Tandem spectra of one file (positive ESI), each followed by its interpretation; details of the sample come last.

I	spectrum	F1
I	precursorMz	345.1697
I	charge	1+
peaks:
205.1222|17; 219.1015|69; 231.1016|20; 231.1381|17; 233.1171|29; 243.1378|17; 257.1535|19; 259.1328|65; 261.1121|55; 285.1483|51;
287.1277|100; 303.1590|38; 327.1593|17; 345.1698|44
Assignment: Ion formula C20H25O5+; adduct and structure open. Elutes at 412 s.
Fragment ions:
m/z 345.1698 C20H25O5+ precursor
m/z 327.1593 C20H23O4+
m/z 303.1590 C18H23O4+
m/z 287.1277 C17H19O4+
m/z 285.1483 C18H21O3+
m/z 261.1121 C15H17O4+
m/z 259.1328 C16H19O3+
m/z 257.1535 C17H21O2+
m/z 243.1378 C16H19O2+
m/z 233.1171 C14H17O3+
m/z 231.1381 C15H19O2+
m/z 231.1016 C14H15O3+
m/z 219.1015 C13H15O3+
m/z 205.1222 C13H17O2+

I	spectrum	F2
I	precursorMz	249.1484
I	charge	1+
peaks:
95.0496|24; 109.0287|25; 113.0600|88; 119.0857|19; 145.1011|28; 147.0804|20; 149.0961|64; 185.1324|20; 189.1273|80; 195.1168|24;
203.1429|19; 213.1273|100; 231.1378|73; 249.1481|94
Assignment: Ion formula C15H21O3+; adduct and structure open. Elutes at 412 s.
Fragment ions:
m/z 249.1481 C15H21O3+ precursor
m/z 231.1378 C15H19O2+
m/z 213.1273 C15H17O+
m/z 203.1429 C14H19O+
m/z 195.1168 C15H15+
m/z 189.1273 C13H17O+
m/z 185.1324 C14H17+
m/z 147.0804 C10H11O+
m/z 119.0857 C9H11+
m/z 113.0600 C6H9O2+
m/z 109.0287 C6H5O2+
m/z 95.0496 C6H7O+

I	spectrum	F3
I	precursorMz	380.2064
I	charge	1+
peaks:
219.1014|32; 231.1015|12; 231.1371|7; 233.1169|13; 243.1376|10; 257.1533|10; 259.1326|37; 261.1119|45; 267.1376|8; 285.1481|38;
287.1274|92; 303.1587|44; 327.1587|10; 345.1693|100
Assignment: C20H30NO6+; most likely C20H26O6 as [M+NH4]+. No structure assigned. Elutes at 414 s.
Fragment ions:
m/z 345.1693 C20H25O5+
m/z 327.1587 C20H23O4+
m/z 303.1587 C18H23O4+
m/z 287.1274 C17H19O4+
m/z 285.1481 C18H21O3+
m/z 267.1376 C18H19O2+
m/z 261.1119 C15H17O4+
m/z 259.1326 C16H19O3+
m/z 257.1533 C17H21O2+
m/z 243.1376 C16H19O2+
m/z 233.1169 C14H17O3+
m/z 231.1371 C15H19O2+
m/z 231.1015 C14H15O3+
m/z 219.1014 C13H15O3+

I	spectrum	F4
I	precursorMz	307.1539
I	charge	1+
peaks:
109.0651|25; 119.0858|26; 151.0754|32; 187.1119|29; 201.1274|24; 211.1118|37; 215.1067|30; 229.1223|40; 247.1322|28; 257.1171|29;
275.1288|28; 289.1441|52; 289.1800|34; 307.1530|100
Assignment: Ion formula C17H23O5+; adduct and structure open. Elutes at 415 s.
Chance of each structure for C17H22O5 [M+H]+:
Tenulin, CC1CC2OC(=O)C3(C)C2C(OC3(C)O)C2(C)C(=O)C=CC12 (12%)
something else (88%)
Fragment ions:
m/z 307.1530 C17H23O5+ precursor
m/z 289.1441 C17H21O4+
m/z 275.1288 C16H19O4+
m/z 257.1171 C16H17O3+
m/z 247.1322 C15H19O3+
m/z 229.1223 C15H17O2+
m/z 215.1067 C14H15O2+
m/z 211.1118 C15H15O+
m/z 201.1274 C14H17O+
m/z 187.1119 C13H15O+
m/z 151.0754 C9H11O2+
m/z 119.0858 C9H11+
m/z 109.0651 C7H9O+

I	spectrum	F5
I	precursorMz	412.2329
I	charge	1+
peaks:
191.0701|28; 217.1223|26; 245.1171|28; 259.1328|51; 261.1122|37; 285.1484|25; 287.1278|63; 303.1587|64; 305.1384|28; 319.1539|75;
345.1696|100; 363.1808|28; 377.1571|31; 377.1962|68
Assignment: C21H34NO7+; most likely C21H30O7 as [M+NH4]+. No structure assigned. Elutes at 415 s.
Fragment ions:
m/z 377.1962 C21H29O6+
m/z 363.1808 C20H27O6+
m/z 345.1696 C20H25O5+
m/z 319.1539 C18H23O5+
m/z 303.1587 C18H23O4+
m/z 285.1484 C18H21O3+
m/z 217.1223 C14H17O2+
m/z 191.0701 C11H11O3+

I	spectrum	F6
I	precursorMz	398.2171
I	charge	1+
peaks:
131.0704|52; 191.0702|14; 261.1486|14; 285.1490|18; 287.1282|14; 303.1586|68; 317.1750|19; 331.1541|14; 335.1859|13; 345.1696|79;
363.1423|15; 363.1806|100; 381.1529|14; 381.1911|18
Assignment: C20H32NO7+; most likely C20H28O7 as [M+NH4]+. No structure assigned. Elutes at 416 s.
Fragment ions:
m/z 381.1911 C20H29O7+
m/z 363.1806 C20H27O6+
m/z 345.1696 C20H25O5+
m/z 335.1859 C19H27O5+
m/z 331.1541 C19H23O5+
m/z 317.1750 C19H25O4+
m/z 303.1586 C18H23O4+
m/z 287.1282 C17H19O4+
m/z 285.1490 C18H21O3+
m/z 261.1486 C16H21O3+
m/z 191.0702 C11H11O3+
m/z 131.0704 C6H11O3+

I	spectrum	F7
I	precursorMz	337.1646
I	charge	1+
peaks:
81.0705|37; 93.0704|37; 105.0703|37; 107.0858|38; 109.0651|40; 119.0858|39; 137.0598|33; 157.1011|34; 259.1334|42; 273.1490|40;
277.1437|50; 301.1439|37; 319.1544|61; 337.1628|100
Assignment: Ion formula C18H25O6+; adduct and structure open. Elutes at 416 s.
Fragment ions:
m/z 337.1628 C18H25O6+ precursor
m/z 319.1544 C18H23O5+
m/z 301.1439 C18H21O4+
m/z 277.1437 C16H21O4+
m/z 273.1490 C17H21O3+
m/z 259.1334 C16H19O3+
m/z 157.1011 C12H13+
m/z 137.0598 C8H9O2+
m/z 119.0858 C9H11+
m/z 109.0651 C7H9O+
m/z 107.0858 C8H11+
m/z 105.0703 C8H9+
m/z 93.0704 C7H9+
m/z 81.0705 C6H9+

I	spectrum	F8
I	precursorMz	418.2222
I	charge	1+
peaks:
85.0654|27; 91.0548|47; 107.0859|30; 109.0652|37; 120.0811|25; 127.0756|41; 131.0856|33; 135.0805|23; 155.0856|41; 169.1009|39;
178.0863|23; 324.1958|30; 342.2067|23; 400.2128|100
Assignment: Ion formula C23H32NO6+; adduct and structure open. Elutes at 416 s.
Fragment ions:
m/z 400.2128 C23H30NO5+
m/z 342.2067 C21H28NO3+
m/z 324.1958 C21H26NO2+
m/z 178.0863 C10H12NO2+
m/z 169.1009 C13H13+
m/z 155.0856 C12H11+
m/z 127.0756 C7H11O2+
m/z 120.0811 C8H10N+
m/z 109.0652 C7H9O+
m/z 107.0859 C8H11+
m/z 91.0548 C7H7+
m/z 85.0654 C5H9O+

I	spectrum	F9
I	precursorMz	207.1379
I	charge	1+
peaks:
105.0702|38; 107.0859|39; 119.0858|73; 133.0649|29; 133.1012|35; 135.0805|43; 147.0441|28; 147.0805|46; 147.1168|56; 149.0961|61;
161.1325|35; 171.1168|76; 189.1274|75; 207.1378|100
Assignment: Ion formula C13H19O2+; adduct and structure open. Elutes at 417 s.
Fragment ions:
m/z 207.1378 C13H19O2+ precursor
m/z 189.1274 C13H17O+
m/z 171.1168 C13H15+
m/z 161.1325 C12H17+
m/z 147.1168 C11H15+
m/z 147.0805 C10H11O+
m/z 133.0649 C9H9O+
m/z 119.0858 C9H11+
m/z 107.0859 C8H11+
m/z 105.0702 C8H9+

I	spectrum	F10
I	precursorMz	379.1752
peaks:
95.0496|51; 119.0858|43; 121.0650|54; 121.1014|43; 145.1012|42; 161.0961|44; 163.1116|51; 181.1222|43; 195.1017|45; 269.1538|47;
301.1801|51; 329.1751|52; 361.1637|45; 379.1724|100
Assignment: No confident match or formula. Elutes at 418 s.

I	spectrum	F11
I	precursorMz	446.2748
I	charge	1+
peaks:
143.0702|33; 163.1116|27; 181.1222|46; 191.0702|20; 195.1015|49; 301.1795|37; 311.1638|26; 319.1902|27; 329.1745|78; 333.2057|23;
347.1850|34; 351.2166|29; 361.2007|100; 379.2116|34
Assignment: C22H40NO8+; most likely C22H36O8 as [M+NH4]+. No structure assigned. Elutes at 419 s.
Fragment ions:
m/z 379.2116 C21H31O6+
m/z 361.2007 C21H29O5+
m/z 351.2166 C20H31O5+
m/z 347.1850 C20H27O5+
m/z 333.2057 C20H29O4+
m/z 329.1745 C20H25O4+
m/z 319.1902 C19H27O4+
m/z 301.1795 C19H25O3+
m/z 195.1015 C11H15O3+
m/z 191.0702 C11H11O3+
m/z 181.1222 C11H17O2+
m/z 163.1116 C11H15O+
m/z 143.0702 C7H11O3+

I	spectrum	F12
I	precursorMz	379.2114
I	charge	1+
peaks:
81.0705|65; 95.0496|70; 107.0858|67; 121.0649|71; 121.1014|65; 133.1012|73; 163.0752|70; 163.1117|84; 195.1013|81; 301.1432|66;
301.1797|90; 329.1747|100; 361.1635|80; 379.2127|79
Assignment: Ion formula C21H31O6+; adduct and structure open. Elutes at 419 s.
Fragment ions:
m/z 379.2127 C21H31O6+ precursor
m/z 329.1747 C20H25O4+
m/z 301.1797 C19H25O3+
m/z 301.1432 C18H21O4+
m/z 195.1013 C11H15O3+
m/z 163.1117 C11H15O+
m/z 163.0752 C10H11O2+
m/z 121.0649 C8H9O+
m/z 107.0858 C8H11+
m/z 95.0496 C6H7O+
m/z 81.0705 C6H9+

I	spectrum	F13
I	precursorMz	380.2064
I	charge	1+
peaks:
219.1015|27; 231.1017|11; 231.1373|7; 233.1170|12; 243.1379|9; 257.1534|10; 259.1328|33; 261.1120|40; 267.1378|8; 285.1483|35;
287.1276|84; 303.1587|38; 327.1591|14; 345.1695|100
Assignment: C20H30NO6+; most likely C20H26O6 as [M+NH4]+. No structure assigned. Elutes at 420 s.
Fragment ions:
m/z 345.1695 C20H25O5+
m/z 327.1591 C20H23O4+
m/z 303.1587 C18H23O4+
m/z 287.1276 C17H19O4+
m/z 285.1483 C18H21O3+
m/z 267.1378 C18H19O2+
m/z 261.1120 C15H17O4+
m/z 259.1328 C16H19O3+
m/z 257.1534 C17H21O2+
m/z 243.1379 C16H19O2+
m/z 233.1170 C14H17O3+
m/z 231.1373 C15H19O2+
m/z 231.1017 C14H15O3+
m/z 219.1015 C13H15O3+

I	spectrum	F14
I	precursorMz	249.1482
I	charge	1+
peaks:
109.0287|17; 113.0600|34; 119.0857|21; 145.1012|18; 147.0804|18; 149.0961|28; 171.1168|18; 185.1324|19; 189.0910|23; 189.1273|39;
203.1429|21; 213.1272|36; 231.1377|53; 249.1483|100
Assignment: C15H21O3+; most likely C15H20O3 as [M+H]+. No structure assigned. Elutes at 420 s.
Fragment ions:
m/z 249.1483 C15H21O3+ precursor
m/z 231.1377 C15H19O2+
m/z 213.1272 C15H17O+
m/z 203.1429 C14H19O+
m/z 189.1273 C13H17O+
m/z 189.0910 C12H13O2+
m/z 185.1324 C14H17+
m/z 171.1168 C13H15+
m/z 147.0804 C10H11O+
m/z 119.0857 C9H11+
m/z 113.0600 C6H9O2+
m/z 109.0287 C6H5O2+

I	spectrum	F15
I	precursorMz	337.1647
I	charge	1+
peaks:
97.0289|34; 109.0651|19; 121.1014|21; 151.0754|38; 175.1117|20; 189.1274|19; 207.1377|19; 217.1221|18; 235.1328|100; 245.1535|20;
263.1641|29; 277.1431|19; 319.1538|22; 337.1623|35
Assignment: Ion formula C18H25O6+; adduct and structure open. Elutes at 423 s.
Fragment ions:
m/z 337.1623 C18H25O6+ precursor
m/z 319.1538 C18H23O5+
m/z 277.1431 C16H21O4+
m/z 263.1641 C16H23O3+
m/z 245.1535 C16H21O2+
m/z 235.1328 C14H19O3+
m/z 217.1221 C14H17O2+
m/z 207.1377 C13H19O2+
m/z 189.1274 C13H17O+
m/z 175.1117 C12H15O+
m/z 151.0754 C9H11O2+
m/z 109.0651 C7H9O+
m/z 97.0289 C5H5O2+

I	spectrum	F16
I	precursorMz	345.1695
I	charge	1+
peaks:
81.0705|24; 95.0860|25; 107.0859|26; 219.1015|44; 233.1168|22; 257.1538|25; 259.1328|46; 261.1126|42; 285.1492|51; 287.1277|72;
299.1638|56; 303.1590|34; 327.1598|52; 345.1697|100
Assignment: Ion formula C20H25O5+; adduct and structure open. Elutes at 423 s.
Fragment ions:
m/z 345.1697 C20H25O5+ precursor
m/z 327.1598 C20H23O4+
m/z 303.1590 C18H23O4+
m/z 299.1638 C19H23O3+
m/z 287.1277 C17H19O4+
m/z 285.1492 C18H21O3+
m/z 261.1126 C15H17O4+
m/z 259.1328 C16H19O3+
m/z 257.1538 C17H21O2+
m/z 233.1168 C14H17O3+
m/z 219.1015 C13H15O3+
m/z 107.0859 C8H11+
m/z 95.0860 C7H11+
m/z 81.0705 C6H9+

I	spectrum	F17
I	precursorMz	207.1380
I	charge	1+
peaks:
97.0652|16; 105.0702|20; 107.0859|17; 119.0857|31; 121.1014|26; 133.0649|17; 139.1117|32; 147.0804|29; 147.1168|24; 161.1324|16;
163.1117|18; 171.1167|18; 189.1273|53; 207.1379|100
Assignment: Ion formula C13H19O2+; adduct and structure open. Elutes at 423 s.
Fragment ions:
m/z 207.1379 C13H19O2+ precursor
m/z 189.1273 C13H17O+
m/z 171.1167 C13H15+
m/z 163.1117 C11H15O+
m/z 161.1324 C12H17+
m/z 147.1168 C11H15+
m/z 147.0804 C10H11O+
m/z 139.1117 C9H15O+
m/z 133.0649 C9H9O+
m/z 119.0857 C9H11+
m/z 107.0859 C8H11+
m/z 105.0702 C8H9+
m/z 97.0652 C6H9O+

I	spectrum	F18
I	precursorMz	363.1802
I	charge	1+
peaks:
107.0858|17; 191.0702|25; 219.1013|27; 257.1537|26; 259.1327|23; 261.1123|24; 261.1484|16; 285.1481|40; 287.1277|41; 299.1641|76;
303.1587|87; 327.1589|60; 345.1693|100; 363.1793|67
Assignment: Ion formula C20H27O6+; adduct and structure open. Elutes at 424 s.
Fragment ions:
m/z 363.1793 C20H27O6+ precursor
m/z 345.1693 C20H25O5+
m/z 327.1589 C20H23O4+
m/z 303.1587 C18H23O4+
m/z 299.1641 C19H23O3+
m/z 287.1277 C17H19O4+
m/z 285.1481 C18H21O3+
m/z 261.1484 C16H21O3+
m/z 261.1123 C15H17O4+
m/z 259.1327 C16H19O3+
m/z 257.1537 C17H21O2+
m/z 219.1013 C13H15O3+
m/z 191.0702 C11H11O3+
m/z 107.0858 C8H11+

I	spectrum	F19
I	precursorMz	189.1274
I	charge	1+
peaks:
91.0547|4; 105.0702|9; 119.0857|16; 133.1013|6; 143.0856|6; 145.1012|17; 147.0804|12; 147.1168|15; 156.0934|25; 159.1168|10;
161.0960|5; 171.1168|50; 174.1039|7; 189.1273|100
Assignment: Ion formula C13H17O+; adduct and structure open. Elutes at 424 s.
Fragment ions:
m/z 189.1273 C13H17O+ precursor
m/z 174.1039 C12H14O+•
m/z 171.1168 C13H15+
m/z 161.0960 C11H13O+
m/z 159.1168 C12H15+
m/z 156.0934 C12H12+•
m/z 147.1168 C11H15+
m/z 147.0804 C10H11O+
m/z 143.0856 C11H11+
m/z 119.0857 C9H11+
m/z 105.0702 C8H9+
m/z 91.0547 C7H7+

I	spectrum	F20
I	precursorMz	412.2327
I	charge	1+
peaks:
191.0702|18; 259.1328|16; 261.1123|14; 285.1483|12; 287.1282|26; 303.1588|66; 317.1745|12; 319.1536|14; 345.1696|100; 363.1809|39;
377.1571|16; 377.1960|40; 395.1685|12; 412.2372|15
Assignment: C21H34NO7+; most likely C21H30O7 as [M+NH4]+. No structure assigned. Elutes at 425 s.
Fragment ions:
m/z 412.2372 C21H34NO7+ precursor
m/z 377.1960 C21H29O6+
m/z 363.1809 C20H27O6+
m/z 345.1696 C20H25O5+
m/z 319.1536 C18H23O5+
m/z 317.1745 C19H25O4+
m/z 303.1588 C18H23O4+
m/z 285.1483 C18H21O3+
m/z 191.0702 C11H11O3+

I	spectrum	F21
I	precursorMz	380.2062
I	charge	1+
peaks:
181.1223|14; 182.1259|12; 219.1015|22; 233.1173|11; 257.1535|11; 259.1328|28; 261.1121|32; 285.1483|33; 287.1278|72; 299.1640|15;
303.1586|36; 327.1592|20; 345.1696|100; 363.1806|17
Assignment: C20H30NO6+; most likely C20H26O6 as [M+NH4]+. No structure assigned. Elutes at 426 s.
Fragment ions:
m/z 363.1806 C20H27O6+
m/z 345.1696 C20H25O5+
m/z 327.1592 C20H23O4+
m/z 303.1586 C18H23O4+
m/z 299.1640 C19H23O3+
m/z 287.1278 C17H19O4+
m/z 285.1483 C18H21O3+
m/z 261.1121 C15H17O4+
m/z 259.1328 C16H19O3+
m/z 257.1535 C17H21O2+
m/z 233.1173 C14H17O3+
m/z 219.1015 C13H15O3+
m/z 181.1223 C11H17O2+

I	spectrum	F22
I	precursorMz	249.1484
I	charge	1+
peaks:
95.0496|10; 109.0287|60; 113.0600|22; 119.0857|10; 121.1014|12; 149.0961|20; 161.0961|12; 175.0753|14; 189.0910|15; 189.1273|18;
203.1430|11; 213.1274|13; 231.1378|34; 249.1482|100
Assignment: C15H21O3+; most likely C15H20O3 as [M+H]+. No structure assigned. Elutes at 427 s.
Fragment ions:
m/z 249.1482 C15H21O3+ precursor
m/z 231.1378 C15H19O2+
m/z 213.1274 C15H17O+
m/z 203.1430 C14H19O+
m/z 189.1273 C13H17O+
m/z 189.0910 C12H13O2+
m/z 175.0753 C11H11O2+
m/z 161.0961 C11H13O+
m/z 119.0857 C9H11+
m/z 113.0600 C6H9O2+
m/z 109.0287 C6H5O2+
m/z 95.0496 C6H7O+

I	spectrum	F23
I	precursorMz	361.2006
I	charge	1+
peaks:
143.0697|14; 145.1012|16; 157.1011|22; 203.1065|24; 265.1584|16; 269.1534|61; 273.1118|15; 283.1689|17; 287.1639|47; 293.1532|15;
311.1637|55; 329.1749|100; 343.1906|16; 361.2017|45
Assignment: Ion formula C21H29O5+; adduct and structure open. Elutes at 428 s.
Fragment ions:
m/z 361.2017 C21H29O5+ precursor
m/z 343.1906 C21H27O4+
m/z 329.1749 C20H25O4+
m/z 311.1637 C20H23O3+
m/z 293.1532 C20H21O2+
m/z 287.1639 C18H23O3+
m/z 283.1689 C19H23O2+
m/z 273.1118 C16H17O4+
m/z 269.1534 C18H21O2+
m/z 265.1584 C19H21O+
m/z 203.1065 C13H15O2+
m/z 157.1011 C12H13+
m/z 143.0697 C7H11O3+

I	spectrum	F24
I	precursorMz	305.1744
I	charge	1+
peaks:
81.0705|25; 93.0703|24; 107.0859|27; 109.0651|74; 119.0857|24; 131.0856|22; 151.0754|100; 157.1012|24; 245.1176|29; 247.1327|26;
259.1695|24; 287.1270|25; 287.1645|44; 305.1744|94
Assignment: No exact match. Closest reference: parthenolide, C=C1C(=O)OC2C1CCC(C)=CCCC1(C)OC21 ([M+H]+ 249.1485), shifted by +56.0262 (+C3H4O). So [M+H]+ of C18H24O4. The scaffold is a hypothesis. Elutes at 429 s.
Fragment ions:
m/z 305.1744 C18H25O4+ precursor
m/z 287.1645 C18H23O3+
m/z 259.1695 C17H23O2+
m/z 247.1327 C15H19O3+
m/z 245.1176 C15H17O3+
m/z 157.1012 C12H13+
m/z 151.0754 C9H11O2+
m/z 119.0857 C9H11+
m/z 109.0651 C7H9O+
m/z 107.0859 C8H11+
m/z 93.0703 C7H9+
m/z 81.0705 C6H9+

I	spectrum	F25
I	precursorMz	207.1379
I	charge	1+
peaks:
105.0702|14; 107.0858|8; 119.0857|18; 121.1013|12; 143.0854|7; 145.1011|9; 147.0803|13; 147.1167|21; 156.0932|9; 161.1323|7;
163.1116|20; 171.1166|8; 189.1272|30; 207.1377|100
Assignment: Ion formula C13H19O2+; adduct and structure open. Elutes at 429 s.
Fragment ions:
m/z 207.1377 C13H19O2+ precursor
m/z 189.1272 C13H17O+
m/z 171.1166 C13H15+
m/z 163.1116 C11H15O+
m/z 161.1323 C12H17+
m/z 156.0932 C12H12+•
m/z 147.1167 C11H15+
m/z 147.0803 C10H11O+
m/z 143.0854 C11H11+
m/z 119.0857 C9H11+
m/z 107.0858 C8H11+
m/z 105.0702 C8H9+

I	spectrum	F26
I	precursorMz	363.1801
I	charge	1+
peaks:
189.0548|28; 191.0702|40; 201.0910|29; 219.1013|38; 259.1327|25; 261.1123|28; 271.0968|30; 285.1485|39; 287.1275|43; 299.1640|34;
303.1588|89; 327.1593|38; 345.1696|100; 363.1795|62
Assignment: Ion formula C20H27O6+; adduct and structure open. Elutes at 430 s.
Fragment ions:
m/z 363.1795 C20H27O6+ precursor
m/z 345.1696 C20H25O5+
m/z 327.1593 C20H23O4+
m/z 303.1588 C18H23O4+
m/z 299.1640 C19H23O3+
m/z 287.1275 C17H19O4+
m/z 285.1485 C18H21O3+
m/z 261.1123 C15H17O4+
m/z 259.1327 C16H19O3+
m/z 219.1013 C13H15O3+
m/z 201.0910 C13H13O2+
m/z 191.0702 C11H11O3+
m/z 189.0548 C11H9O3+

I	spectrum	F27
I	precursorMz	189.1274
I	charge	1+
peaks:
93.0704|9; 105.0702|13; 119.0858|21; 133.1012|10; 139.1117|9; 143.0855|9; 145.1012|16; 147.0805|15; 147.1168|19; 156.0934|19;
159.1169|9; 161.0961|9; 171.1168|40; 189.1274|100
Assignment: Ion formula C13H17O+; adduct and structure open. Elutes at 430 s.
Fragment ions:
m/z 189.1274 C13H17O+ precursor
m/z 171.1168 C13H15+
m/z 161.0961 C11H13O+
m/z 159.1169 C12H15+
m/z 156.0934 C12H12+•
m/z 147.1168 C11H15+
m/z 147.0805 C10H11O+
m/z 143.0855 C11H11+
m/z 139.1117 C9H15O+
m/z 119.0858 C9H11+
m/z 105.0702 C8H9+
m/z 93.0704 C7H9+

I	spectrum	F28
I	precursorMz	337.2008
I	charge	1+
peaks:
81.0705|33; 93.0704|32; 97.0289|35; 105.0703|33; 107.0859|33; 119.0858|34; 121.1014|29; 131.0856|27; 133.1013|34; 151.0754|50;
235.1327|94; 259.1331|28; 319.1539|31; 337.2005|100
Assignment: C19H29O5+; most likely C19H28O5 as [M+H]+. No structure assigned. Elutes at 430 s.
Fragment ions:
m/z 337.2005 C19H29O5+ precursor
m/z 259.1331 C16H19O3+
m/z 235.1327 C14H19O3+
m/z 151.0754 C9H11O2+
m/z 119.0858 C9H11+
m/z 107.0859 C8H11+
m/z 105.0703 C8H9+
m/z 97.0289 C5H5O2+
m/z 93.0704 C7H9+
m/z 81.0705 C6H9+

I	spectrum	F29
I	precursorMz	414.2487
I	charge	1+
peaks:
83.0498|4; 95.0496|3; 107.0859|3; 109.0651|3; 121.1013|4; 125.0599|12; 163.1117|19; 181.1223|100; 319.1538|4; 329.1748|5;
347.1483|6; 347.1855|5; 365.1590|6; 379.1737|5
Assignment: C21H36NO7+; most likely C21H32O7 as [M+NH4]+. No structure assigned. Elutes at 431 s.
Fragment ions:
m/z 347.1855 C20H27O5+
m/z 329.1748 C20H25O4+
m/z 319.1538 C18H23O5+
m/z 181.1223 C11H17O2+
m/z 163.1117 C11H15O+
m/z 125.0599 C7H9O2+

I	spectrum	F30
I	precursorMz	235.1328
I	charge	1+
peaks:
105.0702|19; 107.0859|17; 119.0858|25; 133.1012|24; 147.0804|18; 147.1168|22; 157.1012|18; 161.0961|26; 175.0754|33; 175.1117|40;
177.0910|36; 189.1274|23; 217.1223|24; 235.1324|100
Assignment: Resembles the [M+H]+ spectrum of Damsin (C=C1C(=O)OC2C1CCC(C)C1CCC(=O)C12C, m/z 249.1485); the precursor differs by -CH2. Ion C14H19O3+, neutral C14H18O3. Treat the relationship as a lead only. Co-elutes with F28, which gives this ion as a fragment: possibly formed in the source. Elutes at 431 s.
Fragment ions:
m/z 235.1324 C14H19O3+ precursor
m/z 217.1223 C14H17O2+
m/z 189.1274 C13H17O+
m/z 177.0910 C11H13O2+
m/z 175.1117 C12H15O+
m/z 175.0754 C11H11O2+
m/z 161.0961 C11H13O+
m/z 157.1012 C12H13+
m/z 147.1168 C11H15+
m/z 147.0804 C10H11O+
m/z 119.0858 C9H11+
m/z 107.0859 C8H11+
m/z 105.0702 C8H9+

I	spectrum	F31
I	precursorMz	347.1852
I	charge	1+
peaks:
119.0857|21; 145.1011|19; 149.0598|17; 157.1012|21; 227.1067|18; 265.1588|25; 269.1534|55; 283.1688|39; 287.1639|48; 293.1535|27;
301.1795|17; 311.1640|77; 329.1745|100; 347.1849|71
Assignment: Ion formula C20H27O5+; adduct and structure open. Elutes at 432 s.
Fragment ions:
m/z 347.1849 C20H27O5+ precursor
m/z 329.1745 C20H25O4+
m/z 311.1640 C20H23O3+
m/z 301.1795 C19H25O3+
m/z 293.1535 C20H21O2+
m/z 287.1639 C18H23O3+
m/z 283.1688 C19H23O2+
m/z 269.1534 C18H21O2+
m/z 265.1588 C19H21O+
m/z 227.1067 C15H15O2+
m/z 157.1012 C12H13+
m/z 149.0598 C9H9O2+
m/z 119.0857 C9H11+

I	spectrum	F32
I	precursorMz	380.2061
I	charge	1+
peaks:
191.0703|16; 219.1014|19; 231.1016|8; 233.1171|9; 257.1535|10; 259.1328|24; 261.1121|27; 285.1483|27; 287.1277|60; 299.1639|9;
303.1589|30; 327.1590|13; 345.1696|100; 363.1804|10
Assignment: C20H30NO6+; most likely C20H26O6 as [M+NH4]+. No structure assigned. Elutes at 432 s.
Fragment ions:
m/z 363.1804 C20H27O6+
m/z 345.1696 C20H25O5+
m/z 327.1590 C20H23O4+
m/z 303.1589 C18H23O4+
m/z 299.1639 C19H23O3+
m/z 287.1277 C17H19O4+
m/z 285.1483 C18H21O3+
m/z 261.1121 C15H17O4+
m/z 259.1328 C16H19O3+
m/z 257.1535 C17H21O2+
m/z 233.1171 C14H17O3+
m/z 231.1016 C14H15O3+
m/z 219.1014 C13H15O3+
m/z 191.0703 C11H11O3+

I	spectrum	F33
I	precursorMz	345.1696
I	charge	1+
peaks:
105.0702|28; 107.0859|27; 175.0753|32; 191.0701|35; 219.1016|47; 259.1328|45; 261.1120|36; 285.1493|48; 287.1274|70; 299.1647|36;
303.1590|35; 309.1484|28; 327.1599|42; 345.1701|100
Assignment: Ion formula C20H25O5+; adduct and structure open. Elutes at 433 s.
Fragment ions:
m/z 345.1701 C20H25O5+ precursor
m/z 327.1599 C20H23O4+
m/z 309.1484 C20H21O3+
m/z 303.1590 C18H23O4+
m/z 299.1647 C19H23O3+
m/z 287.1274 C17H19O4+
m/z 285.1493 C18H21O3+
m/z 261.1120 C15H17O4+
m/z 259.1328 C16H19O3+
m/z 219.1016 C13H15O3+
m/z 191.0701 C11H11O3+
m/z 175.0753 C11H11O2+
m/z 107.0859 C8H11+
m/z 105.0702 C8H9+

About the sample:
Source given for the study: environmental samples
Acquired on: Q Exactive
Study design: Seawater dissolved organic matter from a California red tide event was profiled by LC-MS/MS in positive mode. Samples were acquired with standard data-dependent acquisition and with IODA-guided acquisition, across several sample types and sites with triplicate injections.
Method: IODA acquisition, positive mode
Material: seawater dissolved organic matter
Title: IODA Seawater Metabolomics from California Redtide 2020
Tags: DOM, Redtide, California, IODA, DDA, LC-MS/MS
